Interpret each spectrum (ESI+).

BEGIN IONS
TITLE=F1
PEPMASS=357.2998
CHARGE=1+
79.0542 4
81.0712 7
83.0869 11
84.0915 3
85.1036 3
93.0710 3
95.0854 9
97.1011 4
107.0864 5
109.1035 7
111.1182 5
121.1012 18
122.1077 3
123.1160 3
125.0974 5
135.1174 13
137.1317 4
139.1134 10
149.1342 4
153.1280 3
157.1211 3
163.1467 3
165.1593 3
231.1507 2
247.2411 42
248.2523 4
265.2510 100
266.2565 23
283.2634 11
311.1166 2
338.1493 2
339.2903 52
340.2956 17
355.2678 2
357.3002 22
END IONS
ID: MG 18:1, C21H40O4, [M+H]+ (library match). Retention 8.3 min.
Peak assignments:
  357.3002: C21H41O4+ precursor
  339.2903: C21H39O3+ (loss of H2O)
  283.2634: C18H35O2+ (loss of C3H6O2)
  265.2510: C18H33O+ (loss of C3H8O3)
  247.2411: C18H31+
  153.1280: C10H17O+
  137.1317: C10H17+
  135.1174: C10H15+
  123.1160: C9H15+
  121.1012: C9H13+
  97.1011: C7H13+
  95.0854: C7H11+
  79.0542: C6H7+

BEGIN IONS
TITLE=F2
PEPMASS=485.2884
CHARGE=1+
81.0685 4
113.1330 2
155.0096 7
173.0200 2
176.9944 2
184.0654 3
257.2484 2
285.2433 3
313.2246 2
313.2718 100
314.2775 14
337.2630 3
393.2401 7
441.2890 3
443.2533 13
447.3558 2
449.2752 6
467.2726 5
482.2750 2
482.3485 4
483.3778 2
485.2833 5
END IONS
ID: C22H45O9P, [M+H]+: LPG 16:0 or an isomer (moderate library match). Retention 7.9 min.
Peak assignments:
  485.2833: C22H46O9P+ precursor
  313.2718: C19H37O3+
  257.2484: C16H33O2+
  173.0200: C3H10O6P+
  155.0096: C3H8O5P+

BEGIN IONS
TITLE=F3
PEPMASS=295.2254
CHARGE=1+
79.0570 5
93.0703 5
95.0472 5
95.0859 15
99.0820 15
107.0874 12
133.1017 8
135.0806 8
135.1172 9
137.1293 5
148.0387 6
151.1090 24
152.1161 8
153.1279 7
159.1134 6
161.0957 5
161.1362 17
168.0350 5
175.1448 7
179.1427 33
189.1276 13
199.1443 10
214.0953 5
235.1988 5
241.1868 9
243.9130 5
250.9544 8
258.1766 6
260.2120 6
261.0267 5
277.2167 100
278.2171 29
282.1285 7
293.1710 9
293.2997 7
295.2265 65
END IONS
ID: Ion formula C18H31O3+; adduct and structure open. Estimated probability 1.00. Retention 7.8 min.
Peak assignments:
  295.2265: C18H31O3+ precursor
  277.2167: C18H29O2+ (loss of H2O)
  179.1427: C12H19O+
  161.0957: C11H13O+
  153.1279: C10H17O+
  135.1172: C10H15+
  135.0806: C9H11O+
  133.1017: C10H13+
  95.0859: C7H11+
  93.0703: C7H9+

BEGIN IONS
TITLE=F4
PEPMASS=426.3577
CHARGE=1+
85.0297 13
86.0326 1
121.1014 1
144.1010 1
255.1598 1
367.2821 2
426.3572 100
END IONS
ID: Level 3: CAR 18:1 | C25H47NO4 | [M+H]+. Retention 8.2 min.
Peak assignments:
  426.3572: C25H48NO4+ precursor
  367.2821: C22H39O4+ (loss of C3H9N)
  255.1598: C14H23O4+
  144.1010: C7H14NO2+

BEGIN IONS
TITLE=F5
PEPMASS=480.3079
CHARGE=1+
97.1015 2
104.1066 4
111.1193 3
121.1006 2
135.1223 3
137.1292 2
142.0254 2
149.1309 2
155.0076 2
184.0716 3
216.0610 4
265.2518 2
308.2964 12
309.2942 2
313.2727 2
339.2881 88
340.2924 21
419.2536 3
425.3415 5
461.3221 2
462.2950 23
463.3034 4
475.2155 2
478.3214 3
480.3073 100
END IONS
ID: Lipid: LPE 18:1 (C23H46NO7P, [M+H]+). The chain is known only by its carbons and double bonds. Retention 7.7 min.
Peak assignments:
  480.3073: C23H47NO7P+ precursor
  462.2950: C23H45NO6P+ (loss of H2O)
  339.2881: C21H39O3+

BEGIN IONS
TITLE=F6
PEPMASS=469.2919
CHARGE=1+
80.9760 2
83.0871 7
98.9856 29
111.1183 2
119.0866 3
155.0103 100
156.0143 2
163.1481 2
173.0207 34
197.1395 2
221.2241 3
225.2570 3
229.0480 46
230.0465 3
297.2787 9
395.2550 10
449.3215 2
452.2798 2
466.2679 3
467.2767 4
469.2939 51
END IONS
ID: [M+H]+ of LPG O-16:1, C22H45O8P. Estimated probability 0.92. Retention 8.1 min.
Peak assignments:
  469.2939: C22H46O8P+ precursor
  395.2550: C19H40O6P+ (loss of C3H6O2)
  297.2787: C19H37O2+
  173.0207: C3H10O6P+
  155.0103: C3H8O5P+

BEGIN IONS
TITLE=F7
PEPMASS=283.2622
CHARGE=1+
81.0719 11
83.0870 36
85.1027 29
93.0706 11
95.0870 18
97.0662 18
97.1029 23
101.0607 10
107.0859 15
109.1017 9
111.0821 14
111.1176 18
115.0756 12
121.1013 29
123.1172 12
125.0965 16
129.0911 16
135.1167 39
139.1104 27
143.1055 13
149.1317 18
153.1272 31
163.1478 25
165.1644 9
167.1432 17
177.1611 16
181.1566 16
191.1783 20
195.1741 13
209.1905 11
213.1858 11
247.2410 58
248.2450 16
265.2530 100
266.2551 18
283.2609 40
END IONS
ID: Ion formula C18H35O2+; adduct and structure open. Estimated probability 1.00. Retention 8.4 min.
Peak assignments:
  283.2609: C18H35O2+ precursor
  265.2530: C18H33O+ (loss of H2O)
  247.2410: C18H31+ (loss of 2 H2O)
  213.1858: C13H25O2+ (loss of C5H10)
  209.1905: C14H25O+ (loss of C4H10O)
  195.1741: C13H23O+ (loss of C5H12O)
  167.1432: C11H19O+
  165.1644: C12H21+
  153.1272: C10H17O+
  149.1317: C11H17+
  143.1055: C8H15O2+
  135.1167: C10H15+
  129.0911: C7H13O2+
  125.0965: C8H13O+
  123.1172: C9H15+
  121.1013: C9H13+
  115.0756: C6H11O2+
  111.1176: C8H15+
  109.1017: C8H13+
  107.0859: C8H11+
  93.0706: C7H9+

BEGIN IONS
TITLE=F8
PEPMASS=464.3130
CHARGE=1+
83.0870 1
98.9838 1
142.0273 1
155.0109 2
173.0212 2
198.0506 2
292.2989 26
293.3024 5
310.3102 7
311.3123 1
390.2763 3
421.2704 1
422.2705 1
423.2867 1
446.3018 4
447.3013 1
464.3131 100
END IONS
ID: Ion C23H47NO6P+, likely [M+H]+ of C23H46NO6P; structure open. Estimated probability 0.98. Retention 7.9 min.
Structure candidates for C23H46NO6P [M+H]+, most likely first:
  CCCCCC=CCC=CCCCCCCCCNCCOP(=O)(O)OCC(O)CO (in silico), p=14%
  none of these, p=86%
Peak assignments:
  464.3131: C23H47NO6P+ precursor
  446.3018: C23H45NO5P+ (loss of H2O)
  421.2704: C21H42O6P+ (loss of C2H5N)
  390.2763: C20H41NO4P+ (loss of C3H6O2)
  310.3102: C20H40NO+
  292.2989: C20H38N+
  173.0212: C3H10O6P+
  155.0109: C3H8O5P+
  98.9838: H4O4P+

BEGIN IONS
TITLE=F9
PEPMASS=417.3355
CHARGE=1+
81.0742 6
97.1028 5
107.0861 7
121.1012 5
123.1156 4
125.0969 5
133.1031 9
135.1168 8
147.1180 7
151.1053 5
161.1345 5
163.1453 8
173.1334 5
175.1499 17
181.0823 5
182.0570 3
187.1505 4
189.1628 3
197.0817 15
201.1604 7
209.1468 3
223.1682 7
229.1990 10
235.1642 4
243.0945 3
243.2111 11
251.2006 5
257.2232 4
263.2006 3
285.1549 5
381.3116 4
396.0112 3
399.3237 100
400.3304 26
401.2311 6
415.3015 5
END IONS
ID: Ion formula C27H45O3+; adduct and structure open. Likely class: Steroids and steroid derivatives. Estimated probability 1.00. Retention 8.0 min.
Structure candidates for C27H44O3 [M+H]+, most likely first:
  Calcitriol, C=C1C(=CC=C2CCCC3(C)C2CCC3C(C)CCCC(C)(C)O)CC(O)CC1O, p=10%
  Secalciferol, C=C1CCC(O)CC1=CC=C1CCCC2(C)C1CCC2C(C)CCC(O)C(C)(C)O, p=7%
  3-hydroxy-5-cholestenoic acid, CC(CCCC(C)C1CCC2C3CC=C4CC(O)CCC4(C)C3CCC12C)C(=O)O, p=7%
  none of these, p=76%
Peak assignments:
  400.3304: C27H44O2+•
  399.3237: C27H43O2+ (loss of H2O)
  251.2006: C16H27O2+
  243.2111: C18H27+
  223.1682: C14H23O2+
  135.1168: C10H15+
  121.1012: C9H13+
  107.0861: C8H11+

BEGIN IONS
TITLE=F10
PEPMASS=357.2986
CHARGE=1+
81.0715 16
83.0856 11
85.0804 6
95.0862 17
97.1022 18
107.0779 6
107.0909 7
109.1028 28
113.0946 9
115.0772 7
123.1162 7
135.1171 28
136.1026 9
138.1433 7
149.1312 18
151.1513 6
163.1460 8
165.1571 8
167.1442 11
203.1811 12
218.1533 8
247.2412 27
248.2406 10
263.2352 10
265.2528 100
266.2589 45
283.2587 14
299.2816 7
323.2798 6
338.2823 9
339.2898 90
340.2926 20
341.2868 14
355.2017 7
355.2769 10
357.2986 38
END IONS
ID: Ion C21H41O4+, likely [M+H]+ of C21H40O4; structure open. Estimated probability 0.93. Retention 8.2 min.
Peak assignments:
  357.2986: C21H41O4+ precursor
  339.2898: C21H39O3+ (loss of H2O)
  265.2528: C18H33O+ (loss of C3H8O3)
  263.2352: C18H31O+ (loss of C3H10O3)
  247.2412: C18H31+
  149.1312: C11H17+
  135.1171: C10H15+
  123.1162: C9H15+
  95.0862: C7H11+
  83.0856: C6H11+

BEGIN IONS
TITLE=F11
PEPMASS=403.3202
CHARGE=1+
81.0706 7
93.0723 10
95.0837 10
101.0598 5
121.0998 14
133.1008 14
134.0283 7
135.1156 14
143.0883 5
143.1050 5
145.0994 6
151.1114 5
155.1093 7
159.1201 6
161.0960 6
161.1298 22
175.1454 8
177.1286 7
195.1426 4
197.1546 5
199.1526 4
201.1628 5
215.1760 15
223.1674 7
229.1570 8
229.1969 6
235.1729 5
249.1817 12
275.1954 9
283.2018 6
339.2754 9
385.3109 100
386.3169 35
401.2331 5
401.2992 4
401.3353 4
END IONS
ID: Ion formula C26H43O3+; adduct and structure open. Likely class: Steroids and steroid derivatives. Estimated probability 1.00. Retention 7.6 min.
Structure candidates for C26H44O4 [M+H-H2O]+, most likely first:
  CCOC(=O)CCC(C)C1CCC2C3CCC4CC(O)CCC4(C)C3CC(O)C12C, p=10%
  none of these, p=90%
Peak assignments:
  385.3109: C26H41O2+ (loss of H2O)
  229.1570: C16H21O+
  223.1674: C14H23O2+
  201.1628: C15H21+
  161.0960: C11H13O+
  151.1114: C10H15O+
  135.1156: C10H15+
  133.1008: C10H13+
  101.0598: C5H9O2+
  81.0706: C6H9+

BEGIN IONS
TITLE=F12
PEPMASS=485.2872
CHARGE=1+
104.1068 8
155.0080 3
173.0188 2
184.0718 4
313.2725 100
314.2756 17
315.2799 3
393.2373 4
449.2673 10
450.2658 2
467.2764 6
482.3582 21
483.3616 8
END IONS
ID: Tentative: LPG 16:0 (C22H45O9P, [M+H]+). Retention 7.8 min.
Peak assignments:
  449.2673: C22H42O7P+ (loss of 2 H2O)
  313.2725: C19H37O3+

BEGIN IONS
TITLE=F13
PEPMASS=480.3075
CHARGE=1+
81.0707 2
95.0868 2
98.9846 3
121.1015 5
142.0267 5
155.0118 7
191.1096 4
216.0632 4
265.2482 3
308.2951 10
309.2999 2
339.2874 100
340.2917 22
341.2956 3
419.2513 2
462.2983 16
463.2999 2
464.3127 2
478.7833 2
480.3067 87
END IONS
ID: [M+H]+ of LPE 18:1, C23H46NO7P (rule-based lipid annotation). Retention 7.6 min.
Peak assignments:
  480.3067: C23H47NO7P+ precursor
  462.2983: C23H45NO6P+ (loss of H2O)
  339.2874: C21H39O3+
  308.2951: C20H38NO+
  216.0632: C5H15NO6P+
  142.0267: C2H9NO4P+
  121.1015: C9H13+

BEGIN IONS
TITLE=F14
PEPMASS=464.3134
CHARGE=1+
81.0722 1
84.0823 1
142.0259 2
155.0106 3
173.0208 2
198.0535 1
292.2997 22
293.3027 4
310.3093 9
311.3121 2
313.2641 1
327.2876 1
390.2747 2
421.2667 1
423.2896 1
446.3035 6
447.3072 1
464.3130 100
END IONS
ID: Ion C23H47NO6P+, likely [M+H]+ of C23H46NO6P; structure open. Likely class: Glycerophospholipids. Estimated probability 0.97. Retention 7.9 min.
Structure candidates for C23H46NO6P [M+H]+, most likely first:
  CCCCCC=CCC=CCCCCCCCCNCCOP(=O)(O)OCC(O)CO (in silico), p=14%
  none of these, p=86%
Peak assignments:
  464.3130: C23H47NO6P+ precursor
  446.3035: C23H45NO5P+ (loss of H2O)
  390.2747: C20H41NO4P+ (loss of C3H6O2)
  310.3093: C20H40NO+
  292.2997: C20H38N+
  173.0208: C3H10O6P+
  155.0106: C3H8O5P+
  142.0259: C2H9NO4P+

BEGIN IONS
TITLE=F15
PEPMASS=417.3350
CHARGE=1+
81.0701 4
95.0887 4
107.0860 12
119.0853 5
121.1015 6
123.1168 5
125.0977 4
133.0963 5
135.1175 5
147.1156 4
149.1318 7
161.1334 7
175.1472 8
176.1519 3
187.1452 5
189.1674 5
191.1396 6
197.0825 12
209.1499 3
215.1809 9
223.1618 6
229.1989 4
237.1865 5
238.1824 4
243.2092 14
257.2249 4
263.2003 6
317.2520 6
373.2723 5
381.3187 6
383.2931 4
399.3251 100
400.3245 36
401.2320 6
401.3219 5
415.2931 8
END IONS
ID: Ion formula C27H45O3+; adduct and structure open. Likely class: Steroids and steroid derivatives. Estimated probability 1.00. Retention 8.0 min.
Structure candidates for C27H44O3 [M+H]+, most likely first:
  3-hydroxy-5-cholestenoic acid, CC(CCCC(C)C1CCC2C3CC=C4CC(O)CCC4(C)C3CCC12C)C(=O)O, p=5%
  Calcitriol, C=C1C(=CC=C2CCCC3(C)C2CCC3C(C)CCCC(C)(C)O)CC(O)CC1O, p=5%
  Secalciferol, C=C1CCC(O)CC1=CC=C1CCCC2(C)C1CCC2C(C)CCC(O)C(C)(C)O, p=4%
  none of these, p=86%
Peak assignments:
  399.3251: C27H43O2+ (loss of H2O)
  383.2931: C26H39O2+ (loss of CH6O)
  373.2723: C24H37O3+ (loss of C3H8)
  263.2003: C17H27O2+
  257.2249: C19H29+
  243.2092: C18H27+
  175.1472: C13H19+
  149.1318: C11H17+
  147.1156: C11H15+
  135.1175: C10H15+
  123.1168: C9H15+
  121.1015: C9H13+
  119.0853: C9H11+
  107.0860: C8H11+
  81.0701: C6H9+

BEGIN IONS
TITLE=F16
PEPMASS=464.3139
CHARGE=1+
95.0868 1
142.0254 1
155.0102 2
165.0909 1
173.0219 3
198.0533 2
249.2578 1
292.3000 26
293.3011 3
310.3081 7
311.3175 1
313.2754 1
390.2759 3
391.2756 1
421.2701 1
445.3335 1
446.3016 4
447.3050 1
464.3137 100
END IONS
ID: Ion C23H47NO6P+, likely [M+H]+ of C23H46NO6P; structure open. Likely class: Glycerophospholipids. Estimated probability 0.97. Retention 7.9 min.
Structure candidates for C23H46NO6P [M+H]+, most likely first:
  CCCCCC=CCC=CCCCCCCCCNCCOP(=O)(O)OCC(O)CO (in silico), p=14%
  none of these, p=86%
Peak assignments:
  464.3137: C23H47NO6P+ precursor
  446.3016: C23H45NO5P+ (loss of H2O)
  390.2759: C20H41NO4P+ (loss of C3H6O2)
  310.3081: C20H40NO+
  292.3000: C20H38N+
  155.0102: C3H8O5P+

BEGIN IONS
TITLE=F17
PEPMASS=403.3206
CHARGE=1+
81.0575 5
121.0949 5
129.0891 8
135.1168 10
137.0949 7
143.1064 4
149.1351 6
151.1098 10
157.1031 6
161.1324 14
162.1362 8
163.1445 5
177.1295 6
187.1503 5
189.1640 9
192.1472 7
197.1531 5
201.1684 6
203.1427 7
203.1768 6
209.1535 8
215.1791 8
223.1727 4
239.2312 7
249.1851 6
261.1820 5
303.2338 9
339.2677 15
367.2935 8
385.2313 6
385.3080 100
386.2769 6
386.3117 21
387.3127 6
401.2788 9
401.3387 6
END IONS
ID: Ion formula C26H43O3+; adduct and structure open. Estimated probability 0.99. Retention 7.6 min.
Structure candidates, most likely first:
  CC(CCC(C)C1CCC2C3CC=C4CC(O)CCC4(C)C3CCC12C)C(=O)O as [M+H]+, p=14%
  CC(CC(C)C1CCC2C3C(O)C(C)C4CC(O)CCC4(C)C3CCC12C)C(=O)O as [M+H-H2O]+, p=7%
  none of these, p=79%
Peak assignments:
  385.3080: C26H41O2+ (loss of H2O)
  339.2677: C24H35O+ (loss of C2H8O2)
  249.1851: C16H25O2+
  215.1791: C16H23+
  209.1535: C13H21O2+
  203.1427: C14H19O+
  197.1531: C12H21O2+
  189.1640: C14H21+
  161.1324: C12H17+
  143.1064: C8H15O2+
  137.0949: C9H13O+
  135.1168: C10H15+

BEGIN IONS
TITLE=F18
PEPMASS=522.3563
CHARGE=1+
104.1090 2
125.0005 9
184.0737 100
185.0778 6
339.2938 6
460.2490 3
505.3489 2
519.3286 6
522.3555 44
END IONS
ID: Ion formula C26H53NO7P+; adduct and structure open. Likely class: Glycerophospholipids. Estimated probability 1.00. Retention 7.6 min.
Peak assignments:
  522.3555: C26H53NO7P+ precursor
  184.0737: C5H15NO4P+
  125.0005: C2H6O4P+

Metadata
Species: Mus musculus
MS platform: maXis
Study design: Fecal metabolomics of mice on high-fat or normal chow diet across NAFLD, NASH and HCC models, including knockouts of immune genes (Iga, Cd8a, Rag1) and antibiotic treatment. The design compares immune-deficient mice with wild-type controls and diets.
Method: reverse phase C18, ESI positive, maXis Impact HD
Material: feces
Strain: FVB
Time: 5 months
Health: NASH driven HCC, TGFbrko
Extract: ethanol-water (9:1)
Treatment: high-fat diet
Antibiotics: none
Data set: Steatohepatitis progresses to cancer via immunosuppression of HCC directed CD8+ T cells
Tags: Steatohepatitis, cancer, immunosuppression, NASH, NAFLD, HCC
